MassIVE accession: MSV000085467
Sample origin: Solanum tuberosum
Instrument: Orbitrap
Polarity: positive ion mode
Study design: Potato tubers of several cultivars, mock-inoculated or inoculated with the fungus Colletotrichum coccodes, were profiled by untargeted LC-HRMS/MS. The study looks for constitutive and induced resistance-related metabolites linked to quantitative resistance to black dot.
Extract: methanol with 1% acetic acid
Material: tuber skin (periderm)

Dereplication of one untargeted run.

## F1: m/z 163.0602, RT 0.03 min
(57.0342 15) "C3H5O+"
(57.0707 14)
(69.0344 49) "C4H5O+ loss of C2H6O4"
(71.0501 28) "C4H7O+ loss of C2H4O4"
(73.0293 23) "C3H5O2+ loss of C3H6O3"
(81.0341 14) "C5H5O+ loss of CH6O4"
(83.0135 42)
(83.0499 42) "C5H7O+ loss of CH4O4"
(85.0292 42) "C4H5O2+ loss of C2H6O3"
(87.0447 8) "C4H7O2+ loss of C2H4O3"
(89.0602 9) "C4H9O2+ loss of C2H2O3"
(99.0446 62) "C5H7O2+ loss of CH2O2 + H2O"
(117.0550 100) "C5H9O3+ loss of CH2O2"
(127.0394 19) "C6H7O3+ loss of 2 H2O"
Annotation: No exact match. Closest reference: Quinic acid, O=C(O)C1(O)CC(O)C(O)C(O)C1 ([M+H-H2O]+ 175.0601), shifted by -12.0000 (-C). That gives C6H11O5+. Treat the relationship as a lead only.

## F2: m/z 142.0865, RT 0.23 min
(68.0502 7) "C4H6N+ loss of C3H6O2"
(70.0659 9) "C4H8N+ loss of C3H4O2"
(72.9378 6)
(79.0550 33) "C6H7+ loss of CH5NO2"
(80.0502 7) "C5H6N+ loss of C2H6O2"
(90.9482 5)
(95.0498 5) "C6H7O+ loss of CH5NO"
(98.0607 39) "C5H8NO+ loss of C2H4O"
(107.0497 15) "C7H7O+ loss of H2O + NH3"
(113.9640 8)
(124.0760 5) "C7H10NO+ loss of H2O"
(125.0600 84) "C7H9O2+ loss of NH3"
(131.9743 10)
(142.0865 100) "C7H12NO2+ precursor"
Annotation: Composition C7H12NO2+; not identified further. Estimated probability 0.91.

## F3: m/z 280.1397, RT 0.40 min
(72.0818 31) "C4H10N+"
(84.0815 19) "C5H10N+"
(85.0291 9) "C4H5O2+"
(97.0289 9) "C5H5O2+"
(104.1074 20) "C5H14NO+"
(118.0865 19) "C5H12NO2+"
(120.0811 31) "C8H10N+"
(130.0867 17) "C6H12NO2+"
(198.1130 15) "C10H16NO3+ loss of CH6O4"
(216.1230 56) "C10H18NO4+ loss of CH2O2 + H2O"
(221.0193 28)
(234.1334 15) "C10H20NO5+ loss of CH2O2"
(244.1180 40) "C11H18NO5+ loss of 2 H2O"
(262.1286 100) "C11H20NO6+ loss of H2O"
Annotation: C11H22NO7+; most likely C11H21NO7 as [M+H]+. No structure assigned. Estimated probability 0.94.
Ranked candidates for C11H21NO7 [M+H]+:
  CC(C)C(NCC(=O)C(O)C(O)C(O)CO)C(=O)O: 13%
  CC(C)C(N)C(=O)OCC(=O)C(O)C(O)C(O)CO: 7%
  N-(1-Deoxy-1-fructosyl)valine, CC(C)C(NCC1(O)OC(CO)C(O)C1O)C(=O)O: 5%
  N-(1-deoxy-fructopyranos-1-yl)-valine betaine, CC(C)C(NCC1(O)OCC(O)C(O)C1O)C(=O)O: 3%
  CC(C)C(N)C(=O)OCC1(O)OC(CO)C(O)C1O: 3%
  something else: 69%

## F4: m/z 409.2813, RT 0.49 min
(62.0716 4)
(71.9899 5)
(100.0760 51) "C5H10NO+"
(123.0439 25) "C7H7O2+"
(130.8383 5)
(165.0542 23)
(171.1489 36) "C9H19N2O+"
(222.1120 100)
(293.1857 29) "C16H25N2O3+"
(391.2727 6) "C21H35N4O3+ loss of H2O"
(409.2797 91) "C21H37N4O4+ precursor"
Annotation: C21H37N4O4+; most likely C21H36N4O4 as [M+H]+. No structure assigned. Class: Phenols. Estimated probability 0.97.
Ranked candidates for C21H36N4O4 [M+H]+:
  CC(=O)NCCCNCCCCNCCCNC(=O)CCc1ccc(O)c(O)c1 (in silico): 20%
  CC(=O)NCCCNCCCCN(CCCN)C(=O)CCc1ccc(O)c(O)c1 (in silico): 3%
  something else: 77%

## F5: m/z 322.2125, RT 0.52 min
(56.9926 5)
(70.0659 9) "C4H8N+"
(72.0816 51) "C4H10N+"
(91.9694 9)
(118.0867 8) "C5H12NO2+"
(145.0286 44) "C9H5O2+"
(177.0546 100) "C10H9O3+"
(226.1070 7)
(234.1127 60) "C13H16NO3+ loss of C4H12N2"
(286.1282 16)
(305.1860 29) "C17H25N2O3+ loss of NH3"
(322.2136 51) "C17H28N3O3+ precursor"
Annotation: C17H28N3O3+; most likely C17H27N3O3 as [M+H]+. No structure assigned. Estimated probability 0.98.
Ranked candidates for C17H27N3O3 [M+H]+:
  COc1cc(C=CC(=O)NCCCNCCCCN)ccc1O (in silico): 18%
  COc1cc(C=CC(=O)NCCCCNCCCN)ccc1O: 16%
  something else: 66%

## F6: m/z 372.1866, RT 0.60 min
(57.0343 21) "C3H5O+"
(61.0292 19) "C2H5O2+"
(69.0343 16) "C4H5O+"
(73.0292 84) "C3H5O2+"
(85.0291 100) "C4H5O2+"
(97.0291 61) "C5H5O2+"
(115.0393 32) "C5H7O3+"
(127.0392 35) "C6H7O3+"
(133.0496 33) "C5H9O4+"
(145.0496 60) "C6H9O4+"
(163.0598 27) "C6H11O5+"
(223.1179 17) "C9H19O6+"
(259.0804 15)
(295.1009 19)
Annotation: C14H30NO10+; most likely C14H26O10 as [M+NH4]+. No structure assigned. Estimated probability 0.90.
Ranked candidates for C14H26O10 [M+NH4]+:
  CCCOC1OC(COC2OCC(O)C(O)C2O)C(O)C(O)C1O: 16%
  CC(C)OC1OC(COC2OCC(O)C(O)C2O)C(O)C(O)C1O: 4%
  CC(C)OC1OC(COC2OCC(O)(CO)C2O)C(O)C(O)C1O: 3%
  something else: 77%

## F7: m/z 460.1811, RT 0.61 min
(73.0293 31) "C3H5O2+"
(91.0548 13) "C7H7+"
(97.0290 22) "C5H5O2+"
(120.0808 27) "C8H10N+"
(143.0583 9)
(166.0861 19) "C9H12NO2+"
(198.0925 9) "C13H12NO+"
(244.0983 9) "C14H14NO3+"
(264.1222 34)
(292.1173 99) "C15H18NO5+"
(310.1282 100) "C15H20NO6+"
(424.1564 14)
(442.1687 43)
(460.1811 13) "C20H30NO11+ precursor"
Annotation: C20H30NO11+; most likely C20H29NO11 as [M+H]+. No structure assigned. Estimated probability 0.99.
Ranked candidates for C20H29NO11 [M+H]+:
  O=C(O)C(Cc1ccccc1)NCC1(O)OCC(O)C(OC2OCC(O)C(O)C2O)C1O (in silico): 15%
  O=C(O)C(Cc1ccccc1)NCC1(O)OCC(OC2OCC(O)C(O)C2O)C(O)C1O (in silico): 5%
  something else: 80%

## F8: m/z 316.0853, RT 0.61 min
(105.0009 3)
(122.0274 18) "C3H8NO2S+"
(125.0599 7) "C7H9O2+"
(153.0546 100) "C8H9O3+"
(195.0651 53) "C10H11O4+"
(274.1399 4)
Annotation: C13H18NO6S+; most likely C13H17NO6S as [M+H]+. No structure assigned. Class: Carboxylic acids and derivatives. Estimated probability 0.96.
Ranked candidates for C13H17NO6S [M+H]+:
  COc1cc(C(CC(=O)O)SCC(N)C(=O)O)ccc1O (in silico): 22%
  something else: 78%

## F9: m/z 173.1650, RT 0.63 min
(55.9352 11)
(57.0707 11) "C4H9+"
(72.0816 70) "C4H10N+"
(85.0654 22) "C5H9O+ loss of C4H12N2"
(90.9483 7)
(114.0918 6) "C6H12NO+ loss of C3H9N"
(122.0194 11)
(128.9509 12)
(146.9611 11)
(149.9615 7)
(150.0144 16)
(156.1384 100) "C9H18NO+ loss of NH3"
(167.9719 7)
(173.1647 34) "C9H21N2O+ precursor"
Annotation: C9H21N2O+; most likely C9H20N2O as [M+H]+. No structure assigned. Estimated probability 0.99.

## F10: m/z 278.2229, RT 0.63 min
(57.0380 4)
(70.0662 5) "C4H8N+"
(72.0816 100) "C4H10N+"
(120.0811 6) "C8H10N+"
(126.1279 14) "C8H16N+"
(145.0741 6)
(162.0501 5)
(190.1227 40) "C12H16NO+ loss of C4H12N2"
(207.1497 19) "C12H19N2O+ loss of C4H9N"
(209.7826 5)
(214.1428 6)
(260.1495 9)
(261.1958 64) "C16H25N2O+ loss of NH3"
(278.2224 40) "C16H28N3O+ precursor"
Annotation: C16H28N3O+; most likely C16H27N3O as [M+H]+. No structure assigned. Class: Benzene and substituted derivatives. Estimated probability 0.98.
Ranked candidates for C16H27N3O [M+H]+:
  NCCCCNCCCCNC(=O)Cc1ccccc1 (in silico): 18%
  Cc1ccc(C(=O)NCCCCNCCCCN)cc1 (in silico): 4%
  something else: 78%

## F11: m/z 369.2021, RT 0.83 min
(70.0660 100) "C4H8N+"
(72.0815 14) "C4H10N+"
(81.0341 5) "C5H5O+"
(91.0548 11) "C7H7+"
(120.0814 6) "C8H10N+"
(150.0914 16) "C9H12NO+"
(188.1074 22) "C12H14NO+"
(190.1224 37) "C12H16NO+"
(285.1600 71) "C17H21N2O2+ loss of CH8O4"
(315.1686 4)
(333.1820 10) "C18H25N2O4+ loss of 2 H2O"
(351.1911 20) "C18H27N2O5+ loss of H2O"
(366.8637 6)
(369.2013 47) "C18H29N2O6+ precursor"
Annotation: C18H29N2O6+; most likely C18H28N2O6 as [M+H]+. No structure assigned. Estimated probability 0.93.
Ranked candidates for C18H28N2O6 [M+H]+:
  O=C(Cc1ccccc1)NCCCCNCC(=O)C(O)C(O)C(O)CO (in silico): 20%
  something else: 80%

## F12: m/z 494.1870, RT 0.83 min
(57.0344 30) "C3H5O+"
(69.0343 24) "C4H5O+"
(73.0292 86) "C3H5O2+"
(85.0291 64) "C4H5O2+"
(97.0289 59) "C5H5O2+"
(115.0394 48) "C5H7O3+"
(123.0444 84) "C7H7O2+"
(127.0389 16) "C6H7O3+"
(133.0493 11) "C5H9O4+"
(145.0498 21) "C6H9O4+"
(165.0546 100) "C9H9O3+"
(183.0650 37) "C9H11O4+"
(259.0806 11) "C11H15O7+"
(295.1027 24) "C11H19O9+"
Annotation: Level 3: related to the [M+NH4]+ ion of 2-(4-Hydroxy-3-methoxyphenoxy)-6-[(3,4,5-trihydroxyoxan-2-yl)oxymethyl]oxane-3,4,5-triol, COc1cc(OC2OC(COC3OCC(O)C(O)C3O)C(O)C(O)C2O)ccc1O, with +C2H2O (+42.0106 Da). Formula C20H28O13, [M+NH4]+. The scaffold is a hypothesis.
